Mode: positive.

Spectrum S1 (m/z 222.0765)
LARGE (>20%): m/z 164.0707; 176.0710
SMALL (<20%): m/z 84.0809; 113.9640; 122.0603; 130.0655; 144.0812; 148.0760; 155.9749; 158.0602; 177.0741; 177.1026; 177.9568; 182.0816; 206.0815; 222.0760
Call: Peaks explained: 176.0710 C10H10NO2+, 164.0707 C9H10NO2+. Ion formula C11H12NO4+; adduct and structure open. Eluted at 139 s.

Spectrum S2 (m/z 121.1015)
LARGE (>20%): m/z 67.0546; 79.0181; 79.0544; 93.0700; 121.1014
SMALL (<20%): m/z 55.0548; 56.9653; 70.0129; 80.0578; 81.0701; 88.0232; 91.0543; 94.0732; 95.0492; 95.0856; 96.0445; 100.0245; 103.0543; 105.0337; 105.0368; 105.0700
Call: Ion formula C9H13+; adduct and structure open. Eluted at 155 s.

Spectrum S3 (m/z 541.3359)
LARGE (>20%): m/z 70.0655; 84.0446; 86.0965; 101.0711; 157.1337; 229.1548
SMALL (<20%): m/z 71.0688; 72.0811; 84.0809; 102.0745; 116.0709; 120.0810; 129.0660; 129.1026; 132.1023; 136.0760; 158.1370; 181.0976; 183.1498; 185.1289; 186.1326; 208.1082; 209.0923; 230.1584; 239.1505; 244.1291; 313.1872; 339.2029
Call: Fragment formulas: 229.1548 C11H21N2O3+, 101.0711 C4H9N2O+, 70.0655 C4H8N+. Ion C25H45N6O7+, likely [M+H]+ of C25H44N6O7; structure open. Eluted at 153 s.

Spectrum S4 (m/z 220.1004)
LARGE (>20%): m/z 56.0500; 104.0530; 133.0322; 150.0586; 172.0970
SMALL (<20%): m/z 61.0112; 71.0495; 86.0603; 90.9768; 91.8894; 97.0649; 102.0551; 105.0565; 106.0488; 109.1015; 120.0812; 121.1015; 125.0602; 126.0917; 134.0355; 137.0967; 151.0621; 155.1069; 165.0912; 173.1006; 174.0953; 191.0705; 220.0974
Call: Fragment formulas: 150.0586 C5H12NO2S+, 133.0322 C5H9O2S+, 104.0530 C4H10NS+. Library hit: Met-C4:0; C9H17NO3S; [M+H]+; CCCC(=O)NC(CCSC)C(=O)O. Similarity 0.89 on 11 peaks. Eluted at 160 s.

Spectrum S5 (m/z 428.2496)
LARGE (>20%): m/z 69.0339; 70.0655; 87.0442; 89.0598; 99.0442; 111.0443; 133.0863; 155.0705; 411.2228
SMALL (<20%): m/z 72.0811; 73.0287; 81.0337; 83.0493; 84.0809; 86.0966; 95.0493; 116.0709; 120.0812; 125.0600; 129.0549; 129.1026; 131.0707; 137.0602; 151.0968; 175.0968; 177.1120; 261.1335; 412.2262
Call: Fragments: 411.2228 C18H35O10+, 89.0598 C4H9O2+, 87.0442 C4H7O2+. Ion formula C18H38NO10+; adduct and structure open. Eluted at 141 s.

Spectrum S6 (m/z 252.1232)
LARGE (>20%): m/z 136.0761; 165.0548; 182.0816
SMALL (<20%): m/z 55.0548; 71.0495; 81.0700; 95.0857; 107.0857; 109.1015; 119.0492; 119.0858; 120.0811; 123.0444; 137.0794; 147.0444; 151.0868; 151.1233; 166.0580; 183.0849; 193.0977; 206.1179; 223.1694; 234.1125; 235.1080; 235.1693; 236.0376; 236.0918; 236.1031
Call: Main product ions: 206.1179 C12H16NO2+, 182.0816 C9H12NO3+, 165.0548 C9H9O3+, 136.0761 C8H10NO+. Tentative: Tyr-C4:0 (C13H17NO4, [M+H]+), CCCC(=O)NC(Cc1ccc(O)cc1)C(=O)O, or a close isomer. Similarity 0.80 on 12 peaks. Eluted at 152 s.

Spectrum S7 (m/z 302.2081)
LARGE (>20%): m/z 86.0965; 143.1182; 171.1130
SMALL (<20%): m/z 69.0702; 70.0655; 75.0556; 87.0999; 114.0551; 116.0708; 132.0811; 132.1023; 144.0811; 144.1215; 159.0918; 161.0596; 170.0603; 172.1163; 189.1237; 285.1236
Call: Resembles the [M+H]+ spectrum of ValylIsoleucine (CCC(C)C(NC(=O)C(N)C(C)C)C(=O)O, m/z 231.1703); the precursor differs by +C3H5NO. Ion C14H28N3O4+, neutral C14H27N3O4. The formula is firmer than the structure. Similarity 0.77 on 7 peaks. Eluted at 151 s.

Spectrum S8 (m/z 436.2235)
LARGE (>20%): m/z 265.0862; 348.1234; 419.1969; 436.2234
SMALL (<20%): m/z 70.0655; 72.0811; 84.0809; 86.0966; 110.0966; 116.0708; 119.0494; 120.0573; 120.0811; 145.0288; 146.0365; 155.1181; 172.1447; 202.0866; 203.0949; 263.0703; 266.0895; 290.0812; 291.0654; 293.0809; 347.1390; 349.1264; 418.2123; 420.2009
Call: Ion C25H30N3O4+, likely [M+H]+ of C25H29N3O4; structure open. Eluted at 157 s.
Chance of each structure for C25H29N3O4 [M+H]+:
  19% Cadabicine, O=C1C=Cc2ccc(O)c(c2)Oc2ccc(cc2)C=CC(=O)NCCCNCCCCN1
  6% O=C1C=Cc2ccc(cc2)Oc2cc(ccc2O)C=CC(=O)NCCCNCCCCN1 (in silico)
  75% something else

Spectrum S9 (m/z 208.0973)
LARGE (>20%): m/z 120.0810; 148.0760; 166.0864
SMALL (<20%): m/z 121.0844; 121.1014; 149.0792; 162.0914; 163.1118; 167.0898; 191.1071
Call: Formula C11H13NO3, ion [M+H]+. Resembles N-acetylphenylalanine (CC(=O)NC(Cc1ccccc1)C(=O)O) but not peak for peak; possibly an isomer. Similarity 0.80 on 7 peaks. Eluted at 159 s.

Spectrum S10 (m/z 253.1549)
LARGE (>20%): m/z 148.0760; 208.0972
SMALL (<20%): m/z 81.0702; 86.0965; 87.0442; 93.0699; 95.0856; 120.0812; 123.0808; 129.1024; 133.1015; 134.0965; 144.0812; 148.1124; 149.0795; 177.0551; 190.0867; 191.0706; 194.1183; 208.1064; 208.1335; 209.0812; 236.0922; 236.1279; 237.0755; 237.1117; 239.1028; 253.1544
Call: Ion formula probably C13H21N2O3+. Eluted at 160 s.

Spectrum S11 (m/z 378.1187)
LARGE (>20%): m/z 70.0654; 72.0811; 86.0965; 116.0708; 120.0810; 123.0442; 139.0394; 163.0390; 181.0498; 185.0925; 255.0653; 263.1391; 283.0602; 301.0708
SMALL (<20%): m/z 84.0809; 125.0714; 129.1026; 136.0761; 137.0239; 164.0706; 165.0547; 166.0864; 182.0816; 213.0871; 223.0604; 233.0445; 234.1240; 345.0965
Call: Assigned ions: 181.0498 C9H9O4+, 139.0394 C7H7O3+. Ion formula C18H20NO8+; adduct and structure open. Eluted at 142 s.

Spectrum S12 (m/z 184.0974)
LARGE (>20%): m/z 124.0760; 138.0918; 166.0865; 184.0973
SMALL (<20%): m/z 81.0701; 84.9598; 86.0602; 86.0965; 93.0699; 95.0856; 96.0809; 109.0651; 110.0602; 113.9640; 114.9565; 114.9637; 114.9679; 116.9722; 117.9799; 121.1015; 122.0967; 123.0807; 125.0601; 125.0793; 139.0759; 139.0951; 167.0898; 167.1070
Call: Main product ions: 166.0865 C9H12NO2+, 138.0918 C8H12NO+, 124.0760 C7H10NO+, 123.0807 C8H11O+, 110.0602 C6H8NO+, 96.0809 C6H10N+. Ion C9H14NO3+, likely [M+H]+ of C9H13NO3; structure open. Eluted at 145 s.
Chance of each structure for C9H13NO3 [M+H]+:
  7% CC1(C)OC(=O)C2C(=O)NCCC21
  4% O=C(O)CC12CCCN1C(=O)CC2 (in silico)
  89% something else

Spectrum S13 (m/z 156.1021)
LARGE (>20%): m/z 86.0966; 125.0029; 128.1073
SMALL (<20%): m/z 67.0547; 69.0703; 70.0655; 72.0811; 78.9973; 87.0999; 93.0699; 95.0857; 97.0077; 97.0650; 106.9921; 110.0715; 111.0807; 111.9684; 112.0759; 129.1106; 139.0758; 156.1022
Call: Peaks explained: 139.0758 C8H11O2+, 128.1073 C7H14NO+, 97.0650 C6H9O+, 95.0857 C7H11+, 86.0966 C5H12N+, 69.0703 C5H9+. Ion formula C8H14NO2+; adduct and structure open. Eluted at 137 s.

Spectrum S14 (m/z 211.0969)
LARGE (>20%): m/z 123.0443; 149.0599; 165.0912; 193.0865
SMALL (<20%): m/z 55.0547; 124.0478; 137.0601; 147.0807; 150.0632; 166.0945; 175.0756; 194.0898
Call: Fragment formulas: 193.0865 C11H13O3+, 165.0912 C10H13O2+, 149.0599 C9H9O2+, 123.0443 C7H7O2+. Ion C11H15O4+, likely [M+H]+ of C11H14O4; structure open. Eluted at 163 s.
Chance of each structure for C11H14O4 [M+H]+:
  42% O=C(O)CCCCc1cc(O)cc(O)c1
  8% 5-34DiHydroxyPhenylValeric acid, O=C(O)CCCCc1ccc(O)c(O)c1
  50% something else

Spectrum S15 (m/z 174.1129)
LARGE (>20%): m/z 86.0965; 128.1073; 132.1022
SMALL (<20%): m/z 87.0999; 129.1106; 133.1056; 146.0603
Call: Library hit: N-acetyl-l-leucine; C8H15NO3; [M+H]+; CC(=O)NC(CC(C)C)C(=O)O. Stereochemistry is not determined. Eluted at 144 s.

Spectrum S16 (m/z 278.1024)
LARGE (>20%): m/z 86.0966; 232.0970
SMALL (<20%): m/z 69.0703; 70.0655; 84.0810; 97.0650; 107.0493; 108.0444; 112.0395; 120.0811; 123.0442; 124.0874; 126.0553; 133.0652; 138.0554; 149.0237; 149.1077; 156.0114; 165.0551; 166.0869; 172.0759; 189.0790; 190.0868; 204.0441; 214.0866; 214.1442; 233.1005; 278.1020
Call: Ion formula C14H16NO5+; adduct and structure open. Eluted at 151 s.

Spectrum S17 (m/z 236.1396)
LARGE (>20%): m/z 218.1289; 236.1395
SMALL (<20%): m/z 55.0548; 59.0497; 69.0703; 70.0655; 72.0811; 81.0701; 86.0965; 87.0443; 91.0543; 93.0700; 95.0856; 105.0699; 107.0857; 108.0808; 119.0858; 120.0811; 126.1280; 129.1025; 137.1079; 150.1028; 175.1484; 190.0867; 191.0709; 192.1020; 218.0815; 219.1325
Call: Fragments: 218.1289 C12H16N3O+, 86.0965 C5H12N+. Ion formula C12H18N3O2+; adduct and structure open. Eluted at 151 s.

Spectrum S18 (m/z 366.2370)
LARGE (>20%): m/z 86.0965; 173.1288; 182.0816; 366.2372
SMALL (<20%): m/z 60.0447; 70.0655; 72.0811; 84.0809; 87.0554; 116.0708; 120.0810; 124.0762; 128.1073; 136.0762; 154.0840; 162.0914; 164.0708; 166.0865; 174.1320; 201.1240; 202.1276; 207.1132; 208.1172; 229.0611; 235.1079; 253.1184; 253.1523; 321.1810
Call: Ion C17H33N3NaO4+, likely [M+Na]+ of C17H33N3O4; structure open. Eluted at 162 s.

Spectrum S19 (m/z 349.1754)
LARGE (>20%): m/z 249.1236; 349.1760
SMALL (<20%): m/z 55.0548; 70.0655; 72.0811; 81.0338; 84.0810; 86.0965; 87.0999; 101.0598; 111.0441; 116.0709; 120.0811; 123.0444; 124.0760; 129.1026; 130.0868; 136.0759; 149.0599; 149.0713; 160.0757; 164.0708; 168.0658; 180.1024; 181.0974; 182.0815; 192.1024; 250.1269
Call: Ion formula C18H25N2O5+; adduct and structure open. Eluted at 153 s.

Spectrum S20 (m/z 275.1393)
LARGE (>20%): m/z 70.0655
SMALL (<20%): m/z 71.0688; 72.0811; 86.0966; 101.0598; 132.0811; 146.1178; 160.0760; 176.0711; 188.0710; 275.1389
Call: Ion C15H19N2O3+, likely [M+H]+ of C15H18N2O3; structure open. Eluted at 137 s.
Chance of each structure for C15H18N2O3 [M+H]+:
  18% O=C(O)C1Cc2ccccc2CN1C(=O)C1CCCN1
  7% O=C(O)C1Cc2ccccc2C(C(=O)C2CCCN2)N1 (in silico)
  75% something else

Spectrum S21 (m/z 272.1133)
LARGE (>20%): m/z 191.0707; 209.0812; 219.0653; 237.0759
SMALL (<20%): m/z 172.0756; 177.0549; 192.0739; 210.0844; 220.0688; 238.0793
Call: Ion formula C12H18NO6+; adduct and structure open. Eluted at 159 s.

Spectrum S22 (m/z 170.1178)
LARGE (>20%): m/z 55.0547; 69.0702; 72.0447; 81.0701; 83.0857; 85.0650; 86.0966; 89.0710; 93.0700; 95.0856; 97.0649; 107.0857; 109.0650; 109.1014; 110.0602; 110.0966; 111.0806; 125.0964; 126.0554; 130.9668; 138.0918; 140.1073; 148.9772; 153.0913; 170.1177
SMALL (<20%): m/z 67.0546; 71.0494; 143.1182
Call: Ion formula C9H16NO2+; adduct and structure open. Eluted at 151 s.

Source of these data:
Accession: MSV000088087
